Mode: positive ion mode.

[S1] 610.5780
610.5791, int 28 precursor; 311.2946, int 13 C20H39O2+; 283.2635, int 100 C18H35O2+; 255.2322, int 13 C16H31O2+; 184.0737, int 3
95.0854, int 2
Assignment: The ion is C38H76NO4+. (p = 1.00). tR 10.7 min.

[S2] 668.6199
668.6190, int 37 precursor; 581.4053, int 5; 312.2969, int 3; 311.2949, int 100 C20H39O2+; 310.2816, int 3
284.2664, int 4; 283.2635, int 98 C18H35O2+; 184.0733, int 9; 104.1073, int 2; 97.1014, int 3
95.0856, int 3; 81.0701, int 3
Assignment: Tentative composition C41H82NO5+. tR 10.7 min.

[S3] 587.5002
330.2644, int 23 C18H36NO4+; 312.2538, int 79 C18H34NO3+; 298.2389, int 3; 280.2274, int 3; 252.2325, int 6 C16H30NO+
223.2057, int 3; 205.1956, int 4 C15H25+; 149.1330, int 5 C11H17+; 135.1170, int 7 C10H15+; 123.1172, int 3
121.1015, int 5 C9H13+; 109.1014, int 6 C8H13+; 107.0857, int 2; 97.1013, int 4; 95.0857, int 5 C7H11+
90.0551, int 100 C3H8NO2+; 83.0858, int 4; 81.0703, int 4; 76.0396, int 11 C2H6NO2+
Assignment: The ion is C33H67N2O6+. This ion alone may not settle the call. (p = 0.92). tR 10.8 min.

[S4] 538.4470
328.2493, int 2; 316.2493, int 18 C17H34NO4+; 312.2539, int 10 C18H34NO3+; 310.2384, int 3; 298.2382, int 76 C17H32NO3+
283.2831, int 3; 282.2789, int 6 C18H36NO+; 280.2271, int 2; 270.2432, int 5 C16H32NO2+; 264.2693, int 7 C18H34N+
252.2326, int 6 C16H30NO+; 235.2066, int 3; 223.2061, int 14 C15H27O+; 217.1959, int 3; 205.1953, int 14 C15H25+
163.1485, int 3; 149.1328, int 18 C11H17+; 135.1169, int 19 C10H15+; 125.1319, int 2; 123.1169, int 11 C9H15+
121.1015, int 17 C9H13+; 119.0859, int 2; 111.1169, int 6 C8H15+; 109.1014, int 22 C8H13+; 107.0857, int 8 C8H11+
97.1012, int 10 C7H13+; 97.0650, int 5 C6H9O+; 95.0857, int 18 C7H11+; 93.0701, int 8 C7H9+; 83.0858, int 13 C6H11+
81.0701, int 14 C6H9+; 79.0545, int 3; 76.0396, int 100 C2H6NO2+
Assignment: The ion is C32H60NO5+. Class: Carboxylic acids and derivatives. (p = 1.00). tR 10.9 min.

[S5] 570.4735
330.2643, int 11 C18H36NO4+; 312.2538, int 49 C18H34NO3+; 280.2274, int 4; 252.2324, int 5 C16H30NO+; 223.2059, int 3
205.1954, int 4; 149.1327, int 4 C11H17+; 135.1169, int 5 C10H15+; 123.1170, int 3; 121.1013, int 5 C9H13+
109.1013, int 4 C8H13+; 107.0856, int 2; 97.1013, int 4; 95.0856, int 3; 90.0551, int 100 C3H8NO2+
83.0857, int 5 C6H11+; 81.0701, int 3; 76.0396, int 3
Assignment: The ion is C33H64NO6+. Class: Carboxylic acids and derivatives. (p = 0.96). tR 10.9 min.

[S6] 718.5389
718.5443, int 8 precursor; 577.5196, int 100 C37H69O4+; 545.4576, int 4; 308.2950, int 3; 282.2796, int 3
265.2538, int 4 C18H33O+; 239.2375, int 3; 184.0734, int 9 C5H15NO4P+; 149.1326, int 3; 137.1326, int 2
135.1171, int 6 C10H15+; 123.1169, int 6 C9H15+; 121.1015, int 6 C9H13+; 111.1169, int 4; 109.1013, int 13 C8H13+
107.0857, int 3; 104.1071, int 8 C5H14NO+; 97.1015, int 9 C7H13+; 95.0857, int 21 C7H11+; 93.0700, int 4 C7H9+
85.1013, int 8 C6H13+; 83.0858, int 13 C6H11+; 81.0702, int 16 C6H9+; 79.0545, int 2
Assignment: The ion is C39H77NO8P+. Class: Glycerophospholipids. (p = 1.00). tR 10.9 min.

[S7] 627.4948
609.4836, int 14 C35H65N2O6+; 413.3008, int 9 C22H41N2O5+; 399.2856, int 12 C21H39N2O5+; 395.2908, int 14 C22H39N2O4+; 381.2749, int 13 C21H37N2O4+
367.2605, int 5 C20H35N2O4+; 340.2843, int 4 C20H38NO3+; 330.2639, int 3; 316.2476, int 3; 312.2531, int 4 C18H34NO3+
298.2381, int 6 C17H32NO3+; 294.2436, int 12 C18H32NO2+; 280.2276, int 13 C17H30NO2+; 266.2478, int 5 C17H32NO+; 266.2141, int 4
252.2321, int 6 C16H30NO+; 237.2217, int 22 C16H29O+; 223.2059, int 11 C15H27O+; 209.1897, int 4 C14H25O+; 205.1951, int 3
159.0766, int 74 C6H11N2O3+; 145.0612, int 3; 135.1170, int 5 C10H15+; 130.0500, int 12 C5H8NO3+; 123.1170, int 4
121.1015, int 5 C9H13+; 120.0657, int 100 C4H10NO3+; 111.1172, int 4; 109.1014, int 6 C8H13+; 106.0502, int 3
102.0552, int 19 C4H8NO2+; 97.1014, int 8 C7H13+; 95.0859, int 5 C7H11+; 90.0551, int 8 C3H8NO2+; 83.0858, int 7 C6H11+
81.0701, int 6 C6H9+
Assignment: Tentative composition C35H67N2O7+. Class: Carboxylic acids and derivatives. (p = 0.83). tR 11.1 min.

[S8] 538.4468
356.0714, int 10; 355.0700, int 5; 330.2642, int 11 C18H36NO4+; 312.2537, int 39 C18H34NO3+; 300.0623, int 3
299.0624, int 3; 298.2383, int 5 C17H32NO3+; 286.0107, int 5; 285.0104, int 6; 282.2761, int 2
280.2278, int 4; 262.2531, int 5 C18H32N+; 252.2321, int 6 C16H30NO+; 226.0443, int 3; 225.0436, int 4
224.0648, int 3; 223.2059, int 5 C15H27O+; 223.0639, int 4; 205.1955, int 4; 149.1326, int 5 C11H17+
135.1171, int 8 C10H15+; 123.1170, int 4 C9H15+; 121.1014, int 7 C9H13+; 109.1013, int 7 C8H13+; 107.0857, int 4
97.1012, int 5 C7H13+; 95.0856, int 7 C7H11+; 93.0700, int 3; 91.0576, int 10; 90.0551, int 100 C3H8NO2+
83.0857, int 5 C6H11+; 81.0701, int 4 C6H9+; 76.0395, int 3
Assignment: Likely formula C32H59NO5 ([M+H]+, ion C32H60NO5+). Class: Carboxylic acids and derivatives. (p = 0.94). tR 11.2 min.

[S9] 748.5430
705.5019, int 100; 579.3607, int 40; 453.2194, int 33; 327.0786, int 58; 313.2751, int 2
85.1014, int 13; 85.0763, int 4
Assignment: Not annotated. tR 11.2 min.

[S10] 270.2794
270.2799, int 100 precursor; 229.1194, int 4; 161.0831, int 1; 158.1908, int 15 C10H24N+; 158.1541, int 28 C9H20NO+
147.0670, int 6; 112.0619, int 1; 110.9861, int 1
Assignment: The ion is C17H36NO+. (p = 1.00). tR 11.3 min.
Ranked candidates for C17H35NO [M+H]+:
  0.20 N-octylnonanamide, CCCCCCCCNC(=O)CCCCCCCC
  0.80 something else

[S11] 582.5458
582.5490, int 11 precursor; 564.5361, int 100 C36H70NO3+; 546.5250, int 10 C36H68NO2+; 358.2952, int 4; 340.2842, int 6 C20H38NO3+
326.3058, int 3; 312.2540, int 2; 311.2943, int 6 C20H39O2+; 310.3114, int 2; 298.2741, int 5 C18H36NO2+
292.3006, int 2; 284.3254, int 3; 284.2952, int 35 C18H38NO+; 283.2635, int 53 C18H35O2+; 266.2847, int 37 C18H36N+
255.2323, int 21 C16H31O2+; 254.2849, int 5 C17H36N+; 227.2013, int 5 C14H27O2+; 151.1486, int 2; 149.1331, int 2
137.1327, int 4; 135.1170, int 2; 123.1173, int 8 C9H15+; 121.1011, int 4; 111.1169, int 5 C8H15+
109.1014, int 14 C8H13+; 97.1014, int 10 C7H13+; 95.0857, int 25 C7H11+; 93.0701, int 2; 90.0551, int 25 C3H8NO2+
85.1015, int 3; 83.0858, int 14 C6H11+; 81.0701, int 22 C6H9+; 79.0546, int 2
Assignment: The ion is C36H72NO4+. Class: Sphingolipids. (p = 1.00). tR 11.4 min.

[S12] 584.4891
344.2799, int 7 C19H38NO4+; 330.2642, int 4 C18H36NO4+; 326.2696, int 30 C19H36NO3+; 312.2538, int 20 C18H34NO3+; 294.2435, int 2
266.2482, int 4; 237.2216, int 3; 219.2112, int 3; 163.1484, int 2; 149.1327, int 4
135.1170, int 6 C10H15+; 123.1170, int 3; 121.1013, int 6 C9H13+; 109.1013, int 4; 107.0856, int 3
97.1014, int 5 C7H13+; 95.0857, int 4 C7H11+; 93.0701, int 2; 90.0551, int 100 C3H8NO2+; 83.0858, int 5 C6H11+
81.0702, int 5 C6H9+; 76.0396, int 8 C2H6NO2+
Assignment: Tentative composition C34H66NO6+. Class: Carboxylic acids and derivatives. (p = 0.87). tR 11.6 min.

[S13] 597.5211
580.3637, int 19; 552.4637, int 2; 454.2238, int 8; 453.2239, int 2; 330.2648, int 20 C18H36NO4+
328.0806, int 8; 327.0784, int 9; 326.2696, int 5 C19H36NO3+; 312.2540, int 73 C18H34NO3+; 280.2261, int 5
252.2330, int 6 C16H30NO+; 223.2063, int 6 C15H27O+; 205.1953, int 5 C15H25+; 149.1328, int 6 C11H17+; 135.1172, int 8 C10H15+
123.1172, int 4 C9H15+; 121.1012, int 5 C9H13+; 115.0870, int 3; 109.1015, int 8 C8H13+; 107.0856, int 3
97.1013, int 5 C7H13+; 97.0650, int 2; 95.0858, int 6 C7H11+; 93.0701, int 2; 90.0552, int 100 C3H8NO2+
83.0858, int 5 C6H11+; 81.0702, int 4 C6H9+
Assignment: The ion is C35H69N2O5+. Class: Carboxylic acids and derivatives. (p = 0.94). tR 11.9 min.

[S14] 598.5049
358.2958, int 7 C20H40NO4+; 344.2802, int 4; 340.2853, int 26 C20H38NO3+; 330.2655, int 3; 326.2697, int 18 C19H36NO3+
312.2540, int 12 C18H34NO3+; 280.2650, int 3; 233.2274, int 2; 219.2113, int 2; 149.1329, int 4
135.1171, int 6 C10H15+; 123.1171, int 3; 121.1014, int 5 C9H13+; 109.1014, int 4 C8H13+; 107.0857, int 2
97.1014, int 5 C7H13+; 97.0651, int 2; 95.0858, int 5 C7H11+; 90.0552, int 100 C3H8NO2+; 83.0859, int 5 C6H11+
81.0703, int 4; 76.0397, int 10 C2H6NO2+
Assignment: The ion is C35H68NO6+. Class: Carboxylic acids and derivatives. (p = 0.92). tR 12.3 min.

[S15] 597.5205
330.2641, int 28 C18H36NO4+; 326.2691, int 3; 312.2536, int 61 C18H34NO3+; 280.2274, int 5 C17H30NO2+; 252.2325, int 5 C16H30NO+
223.2058, int 6 C15H27O+; 205.1954, int 5 C15H25+; 149.1326, int 5 C11H17+; 135.1169, int 6 C10H15+; 123.1169, int 4
121.1013, int 5 C9H13+; 111.1169, int 2; 109.1012, int 7 C8H13+; 107.0856, int 2; 97.1012, int 5 C7H13+
95.0856, int 5 C7H11+; 90.0551, int 100 C3H8NO2+; 83.0857, int 5 C6H11+; 81.0701, int 4 C6H9+
Assignment: The ion is C35H69N2O5+. Class: Carboxylic acids and derivatives. (p = 0.94). tR 13.0 min.

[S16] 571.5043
330.2644, int 27 C18H36NO4+; 326.2694, int 4 C19H36NO3+; 312.2538, int 61 C18H34NO3+; 280.2270, int 5 C17H30NO2+; 252.2321, int 6 C16H30NO+
223.2064, int 6 C15H27O+; 205.1954, int 5 C15H25+; 149.1328, int 5 C11H17+; 135.1170, int 6 C10H15+; 123.1171, int 5 C9H15+
121.1013, int 4 C9H13+; 111.1168, int 3; 109.1013, int 6 C8H13+; 107.0856, int 3; 97.1014, int 5 C7H13+
95.0857, int 7 C7H11+; 93.0701, int 2; 90.0551, int 100 C3H8NO2+; 83.0857, int 5 C6H11+; 81.0702, int 5 C6H9+
Assignment: Tentative composition C33H67N2O5+. This ion alone may not settle the call. (p = 0.70). tR 13.0 min.

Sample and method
Acquired on: Q Exactive
Run type: blank
Title: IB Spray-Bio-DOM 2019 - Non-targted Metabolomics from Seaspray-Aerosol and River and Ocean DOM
